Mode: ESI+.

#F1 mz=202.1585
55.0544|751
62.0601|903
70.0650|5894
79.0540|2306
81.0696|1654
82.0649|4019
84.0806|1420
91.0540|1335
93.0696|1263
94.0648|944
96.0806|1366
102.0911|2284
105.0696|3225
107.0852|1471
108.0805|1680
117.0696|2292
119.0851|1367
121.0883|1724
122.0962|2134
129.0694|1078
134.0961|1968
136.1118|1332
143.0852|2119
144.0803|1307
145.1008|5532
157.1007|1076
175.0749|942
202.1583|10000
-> The ion is C14H20N+. RT 270 s.
Peaks:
202.1583 precursor
157.1007 C12H13+ (loss of C2H7N)
145.1008 C11H13+ (loss of C3H7N)
144.0803 C10H10N+ (loss of C4H10)
143.0852 C11H11+ (loss of C3H9N)
136.1118 C9H14N+ (loss of C5H6)
134.0961 C9H12N+ (loss of C5H8)
129.0694 C10H9+ (loss of C4H11N)
122.0962 C8H12N+ (loss of C6H8)
121.0883 C8H11N+•
119.0851 C9H11+ (loss of C5H9N)
117.0696 C9H9+ (loss of C5H11N)
108.0805 C7H10N+ (loss of C7H10)
107.0852 C8H11+ (loss of C6H9N)
105.0696 C8H9+ (loss of C6H11N)
96.0806 C6H10N+ (loss of C8H10)
94.0648 C6H8N+ (loss of C8H12)
93.0696 C7H9+ (loss of C7H11N)
91.0540 C7H7+ (loss of C7H13N)
84.0806 C5H10N+ (loss of C9H10)
82.0649 C5H8N+ (loss of C9H12)
81.0696 C6H9+ (loss of C8H11N)
79.0540 C6H7+ (loss of C8H13N)
70.0650 C4H8N+ (loss of C10H12)
55.0544 C4H7+ (loss of C10H13N)

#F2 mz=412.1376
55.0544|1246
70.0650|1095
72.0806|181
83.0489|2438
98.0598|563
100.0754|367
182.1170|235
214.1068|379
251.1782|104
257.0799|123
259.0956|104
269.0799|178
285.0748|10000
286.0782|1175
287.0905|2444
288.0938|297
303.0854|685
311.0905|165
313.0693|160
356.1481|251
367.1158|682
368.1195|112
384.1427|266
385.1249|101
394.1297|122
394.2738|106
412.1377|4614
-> Ion formula probably C22H22NO7+. RT 275 s.
Peaks:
412.1377 precursor
367.1158 C21H19O6+ (loss of CH3NO)
303.0854 C16H15O6+ (loss of C6H7NO)
287.0905 C16H15O5+ (loss of C6H7NO2)
285.0748 C16H13O5+ (loss of C6H9NO2)
98.0598 C5H8NO+
83.0489 C5H7O+
70.0650 C4H8N+
55.0544 C4H7+

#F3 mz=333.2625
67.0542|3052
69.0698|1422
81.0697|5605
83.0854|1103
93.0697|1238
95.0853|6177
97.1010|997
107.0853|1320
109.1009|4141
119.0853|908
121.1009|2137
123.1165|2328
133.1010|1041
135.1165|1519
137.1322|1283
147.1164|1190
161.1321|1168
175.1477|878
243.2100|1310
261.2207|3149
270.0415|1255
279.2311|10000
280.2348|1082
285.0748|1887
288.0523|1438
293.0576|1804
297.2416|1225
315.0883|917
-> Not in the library, but it fragments like 13,14-dihydro Prostaglandin F1-alpha (CCCCCC(O)CCC1C(O)CC(O)C1CCCCCCC(=O)O) offset by -26.0157 = -C2H2. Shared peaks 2, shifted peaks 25. Formula C18H36O5, [M+H]+. The scaffold is a hypothesis. RT 276 s.
Peaks:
297.2416 C18H33O3+ (loss of 2 H2O)
279.2311 C18H31O2+ (loss of 3 H2O)
261.2207 C18H29O+ (loss of H8O4)
243.2100 C18H27+ (loss of H10O5)
175.1477 C13H19+ (loss of C5H18O5)
161.1321 C12H17+ (loss of C6H20O5)
147.1164 C11H15+ (loss of C7H22O5)
137.1322 C10H17+ (loss of C8H20O5)
135.1165 C10H15+ (loss of C8H22O5)
133.1010 C10H13+
123.1165 C9H15+
121.1009 C9H13+
119.0853 C9H11+
109.1009 C8H13+
107.0853 C8H11+
97.1010 C7H13+
95.0853 C7H11+
93.0697 C7H9+
83.0854 C6H11+
81.0697 C6H9+
69.0698 C5H9+
67.0542 C5H7+

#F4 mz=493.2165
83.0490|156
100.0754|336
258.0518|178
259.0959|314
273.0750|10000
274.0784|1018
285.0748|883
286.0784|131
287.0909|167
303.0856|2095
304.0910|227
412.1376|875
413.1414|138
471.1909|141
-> C24H33N2O9+; most likely C24H29NO9 as [M+NH4]+. No structure assigned. RT 274 s.
Peaks:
412.1376 C22H22NO7+ (loss of C2H11NO2)
303.0856 C16H15O6+ (loss of C8H18N2O3)
285.0748 C16H13O5+
273.0750 C15H13O5+

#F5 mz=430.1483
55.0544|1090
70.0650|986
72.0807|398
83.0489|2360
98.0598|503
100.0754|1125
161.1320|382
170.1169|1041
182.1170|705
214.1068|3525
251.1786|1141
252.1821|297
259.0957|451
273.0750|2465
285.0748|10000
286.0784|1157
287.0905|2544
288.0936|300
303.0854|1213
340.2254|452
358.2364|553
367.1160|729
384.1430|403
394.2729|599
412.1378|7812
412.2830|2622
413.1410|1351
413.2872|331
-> C22H24NO8+; most likely C22H23NO8 as [M+H]+. No structure assigned. RT 275 s.
Peaks:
412.1378 C22H22NO7+ (loss of H2O)
384.1430 C21H22NO6+ (loss of CH2O2)
367.1160 C21H19O6+ (loss of CH5NO2)
303.0854 C16H15O6+ (loss of C6H9NO2)
287.0905 C16H15O5+ (loss of C6H9NO3)
285.0748 C16H13O5+ (loss of C6H11NO3)
273.0750 C15H13O5+ (loss of C7H11NO3)
259.0957 C15H15O4+ (loss of C7H9NO4)
251.1786 C19H23+ (loss of C3HNO8)
214.1068 C10H16NO4+
182.1170 C10H16NO2+
170.1169 C9H16NO2+
100.0754 C5H10NO+
98.0598 C5H8NO+
83.0489 C5H7O+
70.0650 C4H8N+
55.0544 C4H7+

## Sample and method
Sample origin: Alternaria
Mass spectrometer: Q Exactive
This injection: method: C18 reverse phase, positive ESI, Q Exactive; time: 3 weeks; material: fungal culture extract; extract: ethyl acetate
Title: Chemical and Genetic Fungal Diversity
